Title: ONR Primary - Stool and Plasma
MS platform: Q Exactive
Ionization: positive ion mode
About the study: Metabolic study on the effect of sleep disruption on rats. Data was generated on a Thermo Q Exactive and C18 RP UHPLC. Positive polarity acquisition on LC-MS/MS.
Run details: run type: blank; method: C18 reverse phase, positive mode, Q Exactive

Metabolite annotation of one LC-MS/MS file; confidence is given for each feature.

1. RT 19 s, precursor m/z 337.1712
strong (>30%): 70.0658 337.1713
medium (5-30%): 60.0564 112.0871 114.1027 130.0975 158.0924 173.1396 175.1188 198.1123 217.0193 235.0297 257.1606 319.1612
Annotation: C12H25N4O7+; most likely C12H24N4O7 as [M+H]+. No structure assigned. (p = 0.98).
Peaks:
- m/z 70.0658 C4H8N+
- m/z 112.0871 C5H10N3+
- m/z 114.1027 C5H12N3+
- m/z 130.0975 C5H12N3O+
- m/z 158.0924 C6H12N3O2+ loss of C6H13NO5
- m/z 173.1396 C7H17N4O+ loss of C5H8O6
- m/z 175.1188 C6H15N4O2+ loss of C6H10O5
- m/z 198.1123 C10H16NO3+ loss of C2H9N3O4
- m/z 257.1606 C11H21N4O3+ loss of CH4O4
- m/z 319.1612 C12H23N4O6+ loss of H2O
- m/z 337.1713 C12H25N4O7+ precursor
Structure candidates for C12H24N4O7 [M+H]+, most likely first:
- N2-Fructopyranosylarginine, N=C(N)NCCCC(NCC1(O)OCC(O)C(O)C1O)C(=O)O (0.22)
- NC(N)=NCCCC(NCC(=O)C(O)C(O)C(O)CO)C(=O)O (0.09)
- NC(N)=NCCCC(NC1C(O)OC(CO)C(O)C1O)C(=O)O (0.05)
- none of these (0.64)

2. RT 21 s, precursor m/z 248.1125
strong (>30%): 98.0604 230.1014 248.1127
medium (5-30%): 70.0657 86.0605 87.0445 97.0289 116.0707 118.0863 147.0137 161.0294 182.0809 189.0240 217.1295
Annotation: Composition C10H18NO6+; not identified further. Likely class: Carboxylic acids and derivatives. (p = 1.00).
Peaks:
- m/z 70.0657 C4H8N+ loss of C6H10O6
- m/z 86.0605 C4H8NO+ loss of C6H10O5
- m/z 87.0445 C4H7O2+ loss of C6H11NO4
- m/z 97.0289 C5H5O2+ loss of C5H13NO4
- m/z 98.0604 C5H8NO+ loss of C5H10O5
- m/z 116.0707 C5H10NO2+ loss of C5H8O4
- m/z 118.0863 C5H12NO2+ loss of C5H6O4
- m/z 182.0809 C9H12NO3+ loss of CH6O3
- m/z 248.1127 C10H18NO6+ precursor

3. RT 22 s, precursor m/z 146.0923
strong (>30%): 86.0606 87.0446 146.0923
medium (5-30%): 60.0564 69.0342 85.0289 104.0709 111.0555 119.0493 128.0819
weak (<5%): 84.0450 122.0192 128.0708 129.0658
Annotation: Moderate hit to 4-guanidinobutanoic acid, C(=N)(N)NCCCC(=O)O; C5H11N3O2 as [M+H]+. The formula is firmer than the structure. Belongs to Organic acids and derivatives / Carboxylic acids and derivatives.
Peaks:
- m/z 69.0342 C4H5O+ loss of CH7N3O
- m/z 86.0606 C4H8NO+ loss of CH4N2O
- m/z 87.0446 C4H7O2+ loss of CH5N3
- m/z 104.0709 C4H10NO2+ loss of CH2N2
- m/z 111.0555 C5H7N2O+ loss of H2O + NH3
- m/z 128.0819 C5H10N3O+ loss of H2O
- m/z 129.0658 C5H9N2O2+ loss of NH3
- m/z 146.0923 C5H12N3O2+ precursor

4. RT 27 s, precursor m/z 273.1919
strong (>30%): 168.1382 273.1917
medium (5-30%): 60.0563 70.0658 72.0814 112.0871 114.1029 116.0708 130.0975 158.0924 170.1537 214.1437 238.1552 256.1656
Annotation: C12H25N4O3+; most likely C12H24N4O3 as [M+H]+. No structure assigned. Likely class: Carboxylic acids and derivatives. (p = 0.97).
Peaks:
- m/z 70.0658 C4H8N+
- m/z 72.0814 C4H10N+
- m/z 112.0871 C5H10N3+ loss of C7H15NO3
- m/z 114.1029 C5H12N3+ loss of C7H13NO3
- m/z 116.0708 C5H10NO2+ loss of C7H15N3O
- m/z 130.0975 C5H12N3O+ loss of C7H13NO2
- m/z 158.0924 C6H12N3O2+ loss of C6H13NO
- m/z 168.1382 C10H18NO+ loss of C2H7N3O2
- m/z 170.1537 C10H20NO+ loss of C2H5N3O2
- m/z 214.1437 C11H20NO3+ loss of CH5N3
- m/z 238.1552 C12H20N3O2+ loss of H2O + NH3
- m/z 256.1656 C12H22N3O3+ loss of NH3
- m/z 273.1917 C12H25N4O3+ precursor

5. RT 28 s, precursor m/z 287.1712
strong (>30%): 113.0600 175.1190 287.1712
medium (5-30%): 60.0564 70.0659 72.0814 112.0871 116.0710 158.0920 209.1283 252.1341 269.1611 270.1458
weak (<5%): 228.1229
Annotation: C12H23N4O4+; most likely C12H22N4O4 as [M+H]+. No structure assigned. Likely class: Carboxylic acids and derivatives. (p = 0.96).
Peaks:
- m/z 70.0659 C4H8N+
- m/z 72.0814 C4H10N+
- m/z 112.0871 C5H10N3+ loss of C7H13NO4
- m/z 113.0600 C6H9O2+ loss of C6H14N4O2
- m/z 116.0710 C5H10NO2+ loss of C7H13N3O2
- m/z 158.0920 C6H12N3O2+ loss of C6H11NO2
- m/z 175.1190 C6H15N4O2+ loss of C6H8O2
- m/z 209.1283 C11H17N2O2+ loss of CH6N2O2
- m/z 228.1229 C11H18NO4+ loss of CH5N3
- m/z 252.1341 C12H18N3O3+ loss of H2O + NH3
- m/z 269.1611 C12H21N4O3+ loss of H2O
- m/z 270.1458 C12H20N3O4+ loss of NH3
- m/z 287.1712 C12H23N4O4+ precursor
Structure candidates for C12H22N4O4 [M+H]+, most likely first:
- CC(=O)CCCC(=O)NC(CCCNC(=N)N)C(=O)O (in silico) (0.13)
- CCC(=O)CCC(=O)NC(CCCNC(=N)N)C(=O)O (in silico) (0.03)
- none of these (0.84)

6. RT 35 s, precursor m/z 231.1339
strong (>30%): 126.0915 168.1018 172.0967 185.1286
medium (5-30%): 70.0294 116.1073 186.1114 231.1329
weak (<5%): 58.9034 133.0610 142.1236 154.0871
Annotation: C10H19N2O4+; most likely C10H18N2O4 as [M+H]+. No structure assigned. Likely class: Carboxylic acids and derivatives. (p = 0.95).
Peaks:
- m/z 70.0294 C3H4NO+ loss of C7H15NO3
- m/z 116.1073 C6H14NO+ loss of C4H5NO3
- m/z 126.0915 C7H12NO+ loss of C3H7NO3
- m/z 133.0610 C4H9N2O3+ loss of C6H10O
- m/z 142.1236 C8H16NO+ loss of C2H3NO3
- m/z 168.1018 C9H14NO2+ loss of CH5NO2
- m/z 172.0967 C8H14NO3+ loss of C2H5NO
- m/z 185.1286 C9H17N2O2+ loss of CH2O2
- m/z 231.1329 C10H19N2O4+ precursor

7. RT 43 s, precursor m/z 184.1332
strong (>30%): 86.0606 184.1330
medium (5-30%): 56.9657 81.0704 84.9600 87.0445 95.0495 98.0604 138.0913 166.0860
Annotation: Composition C10H18NO2+; not identified further. Likely class: Carboxylic acids and derivatives. (p = 0.98).
Peaks:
- m/z 81.0704 C6H9+ loss of C4H9NO2
- m/z 86.0606 C4H8NO+ loss of C6H10O
- m/z 87.0445 C4H7O2+ loss of C6H11N
- m/z 95.0495 C6H7O+ loss of C4H11NO
- m/z 98.0604 C5H8NO+ loss of C5H10O
- m/z 138.0913 C8H12NO+ loss of C2H6O
- m/z 184.1330 C10H18NO2+ precursor
Structure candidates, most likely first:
- GABA-C6:0, CCCCCC(=O)NCCCC(=O)O as [M+H-H2O]+ (in silico) (0.07)
- 4-(hex-5-ynylamino)butanoic acid, C#CCCCCNCCCC(=O)O as [M+H]+ (0.06)
- 4-[[1-(hydroxymethyl)cyclopentyl]amino]butanoic acid, O=C(O)CCCNC1(CO)CCCC1 as [M+H-H2O]+ (0.05)
- none of these (0.82)

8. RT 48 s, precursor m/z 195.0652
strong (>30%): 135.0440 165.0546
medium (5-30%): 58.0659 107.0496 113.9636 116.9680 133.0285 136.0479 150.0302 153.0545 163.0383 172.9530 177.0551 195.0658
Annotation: C10H11O4+; most likely C10H10O4 as [M+H]+. No structure assigned. (p = 0.95).
Peaks:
- m/z 107.0496 C7H7O+ loss of C3H4O3
- m/z 133.0285 C8H5O2+ loss of C2H6O2
- m/z 135.0440 C8H7O2+ loss of C2H4O2
- m/z 153.0545 C8H9O3+ loss of C2H2O
- m/z 165.0546 C9H9O3+ loss of CH2O
- m/z 177.0551 C10H9O3+ loss of H2O
- m/z 195.0658 C10H11O4+ precursor
